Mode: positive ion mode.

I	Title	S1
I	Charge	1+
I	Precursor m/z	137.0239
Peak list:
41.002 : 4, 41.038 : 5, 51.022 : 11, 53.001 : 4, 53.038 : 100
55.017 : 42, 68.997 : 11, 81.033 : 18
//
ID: Ion formula C7H5O3+; adduct and structure open. Estimated probability 1.00. RT 291 s.
Peak formulas, by exact mass: 81.033 C5H5O+ (loss of C2O2); 68.997 C3HO2+ (loss of C4H4O); 55.017 C3H3O+ (loss of C4H2O2); 53.038 C4H5+ (loss of C3O3); 53.001 C3HO+ (loss of C4H4O2); 51.022 C4H3+ (loss of C3H2O3); 41.002 C2HO+ (loss of C5H4O2)

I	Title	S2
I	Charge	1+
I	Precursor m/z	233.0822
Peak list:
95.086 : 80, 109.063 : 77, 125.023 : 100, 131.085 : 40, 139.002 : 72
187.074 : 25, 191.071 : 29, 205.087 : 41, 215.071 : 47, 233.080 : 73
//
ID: Ion formula C13H13O4+; adduct and structure open. Estimated probability 1.00. RT 289 s.
Peak formulas, by exact mass: 233.080 C13H13O4+ precursor; 215.071 C13H11O3+ (loss of H2O); 187.074 C12H11O2+ (loss of CH2O2); 131.085 C10H11+; 125.023 C6H5O3+

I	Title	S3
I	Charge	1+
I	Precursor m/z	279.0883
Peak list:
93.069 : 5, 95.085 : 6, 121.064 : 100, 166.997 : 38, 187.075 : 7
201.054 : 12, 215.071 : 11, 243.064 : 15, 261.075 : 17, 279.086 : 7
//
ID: Ion C14H15O6+, likely [M+H]+ of C14H14O6; structure open. Estimated probability 0.90. RT 291 s.
Candidates for C14H14O6 [M+H]+, with the chance of each: CC=CC=CC=CC(O)=C1C(=O)OC(CC(=O)O)C1=O (in silico): 0.12; other: 0.88
Peak formulas, by exact mass: 279.086 C14H15O6+ precursor; 261.075 C14H13O5+ (loss of H2O); 243.064 C14H11O4+ (loss of 2 H2O); 215.071 C13H11O3+ (loss of CH2O2 + H2O); 201.054 C12H9O3+ (loss of C2H6O3); 187.075 C12H11O2+ (loss of C2H4O4); 121.064 C8H9O+; 95.085 C7H11+; 93.069 C7H9+

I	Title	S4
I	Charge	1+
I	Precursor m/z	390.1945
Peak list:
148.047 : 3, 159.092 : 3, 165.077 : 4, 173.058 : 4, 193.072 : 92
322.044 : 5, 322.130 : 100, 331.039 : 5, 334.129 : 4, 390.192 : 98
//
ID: Putatively Roquefortine C (C22H23N5O2, [M+H]+): C=CC(C)(C)C12CC3C(=O)NC(=Cc4c[nH]cn4)C(=O)N3C1Nc1ccccc12. (Organoheterocyclic compounds > Indoles and derivatives). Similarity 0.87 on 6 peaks. RT 289 s.
Peak formulas, by exact mass: 390.192 C22H24N5O2+ precursor; 334.129 C18H16N5O2+ (loss of C4H8); 322.130 C17H16N5O2+ (*C12CC3C(=O)NC(=Cc4c[nH]cn4)C(=O)N3C1Nc1ccccc12); 193.072 C8H9N4O2+

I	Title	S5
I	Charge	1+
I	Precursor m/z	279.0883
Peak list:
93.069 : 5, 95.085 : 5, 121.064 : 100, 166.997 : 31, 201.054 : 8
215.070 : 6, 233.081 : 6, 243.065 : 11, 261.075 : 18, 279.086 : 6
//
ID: Ion C14H15O6+, likely [M+H]+ of C14H14O6; structure open. Estimated probability 0.90. RT 288 s.
Candidates for C14H14O6 [M+H]+, with the chance of each: CC=CC=CC=CC(O)=C1C(=O)OC(CC(=O)O)C1=O (in silico): 0.12; other: 0.88
Peak formulas, by exact mass: 279.086 C14H15O6+ precursor; 261.075 C14H13O5+ (loss of H2O); 243.065 C14H11O4+ (loss of 2 H2O); 233.081 C13H13O4+ (loss of CH2O2); 215.070 C13H11O3+ (loss of CH2O2 + H2O); 201.054 C12H9O3+ (loss of C2H6O3); 121.064 C8H9O+; 95.085 C7H11+; 93.069 C7H9+

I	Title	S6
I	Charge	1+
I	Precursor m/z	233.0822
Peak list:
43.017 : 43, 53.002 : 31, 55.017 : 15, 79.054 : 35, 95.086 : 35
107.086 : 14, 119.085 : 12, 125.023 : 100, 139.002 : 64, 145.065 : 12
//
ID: Ion formula probably C13H13O4+. Estimated probability 0.88. RT 289 s.
Peak formulas, by exact mass: 145.065 C10H9O+ (loss of C3H4O3); 125.023 C6H5O3+; 119.085 C9H11+; 79.054 C6H7+; 55.017 C3H3O+; 53.002 C3HO+; 43.017 C2H3O+

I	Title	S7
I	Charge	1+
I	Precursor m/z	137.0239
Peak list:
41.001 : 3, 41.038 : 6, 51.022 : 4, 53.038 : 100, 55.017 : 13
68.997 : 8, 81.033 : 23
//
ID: Ion formula C7H5O3+; adduct and structure open. Estimated probability 1.00. RT 294 s.
Peak formulas, by exact mass: 81.033 C5H5O+ (loss of C2O2); 68.997 C3HO2+ (loss of C4H4O); 55.017 C3H3O+ (loss of C4H2O2); 53.038 C4H5+ (loss of C3O3); 51.022 C4H3+ (loss of C3H2O3)

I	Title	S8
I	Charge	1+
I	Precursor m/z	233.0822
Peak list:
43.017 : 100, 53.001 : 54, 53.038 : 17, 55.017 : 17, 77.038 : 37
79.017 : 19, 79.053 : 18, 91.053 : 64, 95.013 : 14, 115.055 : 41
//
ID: Ion formula C13H13O4+; adduct and structure open. Estimated probability 0.99. RT 289 s.
Peak formulas, by exact mass: 115.055 C9H7+; 95.013 C5H3O2+; 91.053 C7H7+; 79.053 C6H7+; 79.017 C5H3O+; 77.038 C6H5+; 55.017 C3H3O+; 53.038 C4H5+; 53.001 C3HO+; 43.017 C2H3O+

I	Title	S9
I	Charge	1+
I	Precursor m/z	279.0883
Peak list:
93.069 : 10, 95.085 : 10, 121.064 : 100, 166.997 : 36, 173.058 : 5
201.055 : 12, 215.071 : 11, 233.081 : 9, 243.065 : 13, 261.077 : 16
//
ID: Ion C14H15O6+, likely [M+H]+ of C14H14O6; structure open. Estimated probability 0.90. RT 295 s.
Candidates for C14H14O6 [M+H]+, with the chance of each: CC=CC=CC=CC(O)=C1C(=O)OC(CC(=O)O)C1=O (in silico): 0.12; other: 0.88
Peak formulas, by exact mass: 243.065 C14H11O4+ (loss of 2 H2O); 233.081 C13H13O4+ (loss of CH2O2); 215.071 C13H11O3+ (loss of CH2O2 + H2O); 201.055 C12H9O3+ (loss of C2H6O3); 173.058 C11H9O2+; 121.064 C8H9O+; 95.085 C7H11+; 93.069 C7H9+

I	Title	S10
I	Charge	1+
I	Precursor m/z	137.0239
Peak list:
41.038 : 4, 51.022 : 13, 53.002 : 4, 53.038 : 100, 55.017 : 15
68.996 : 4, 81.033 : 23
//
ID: Ion formula C7H5O3+; adduct and structure open. Estimated probability 1.00. RT 293 s.
Peak formulas, by exact mass: 81.033 C5H5O+ (loss of C2O2); 55.017 C3H3O+ (loss of C4H2O2); 53.038 C4H5+ (loss of C3O3); 53.002 C3HO+ (loss of C4H4O2); 51.022 C4H3+ (loss of C3H2O3)

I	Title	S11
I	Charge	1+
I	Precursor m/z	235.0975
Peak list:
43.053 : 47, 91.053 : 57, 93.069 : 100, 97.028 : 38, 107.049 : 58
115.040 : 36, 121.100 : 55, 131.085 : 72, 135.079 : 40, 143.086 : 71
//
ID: Ion formula C13H15O4+; adduct and structure open. Estimated probability 0.97. RT 290 s.
Candidates for C13H14O4 [M+H]+, with the chance of each: C=C1CCC23CC=CC2OC(=O)C13C(=O)OC: 0.10; 9-Deoxygoniopypyrone, O=C1CC2CC(O1)C(O)C(c1ccccc1)O2: 0.10; other: 0.80
Peak formulas, by exact mass: 143.086 C11H11+ (loss of C2H4O4); 131.085 C10H11+; 121.100 C9H13+; 115.040 C5H7O3+; 107.049 C7H7O+; 97.028 C5H5O2+; 93.069 C7H9+; 43.053 C3H7+

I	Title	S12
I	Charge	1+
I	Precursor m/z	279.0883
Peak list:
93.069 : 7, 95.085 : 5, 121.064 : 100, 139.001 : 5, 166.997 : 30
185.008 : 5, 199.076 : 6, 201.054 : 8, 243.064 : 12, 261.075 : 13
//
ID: Ion C14H15O6+, likely [M+H]+ of C14H14O6; structure open. Estimated probability 0.90. RT 293 s.
Candidates for C14H14O6 [M+H]+, with the chance of each: CC=CC=CC=CC(O)=C1C(=O)OC(CC(=O)O)C1=O (in silico): 0.12; other: 0.88
Peak formulas, by exact mass: 261.075 C14H13O5+ (loss of H2O); 243.064 C14H11O4+ (loss of 2 H2O); 201.054 C12H9O3+ (loss of C2H6O3); 185.008 C7H5O6+ (loss of C7H10); 121.064 C8H9O+; 95.085 C7H11+; 93.069 C7H9+

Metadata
Listed for the study as a whole: Aspergillus parvulus, Aspergillus christenseniae, Talaromyces islandicus, Penicillium cf. griseofulvum
MS platform: 6545 Q-TOF LC/MS
Data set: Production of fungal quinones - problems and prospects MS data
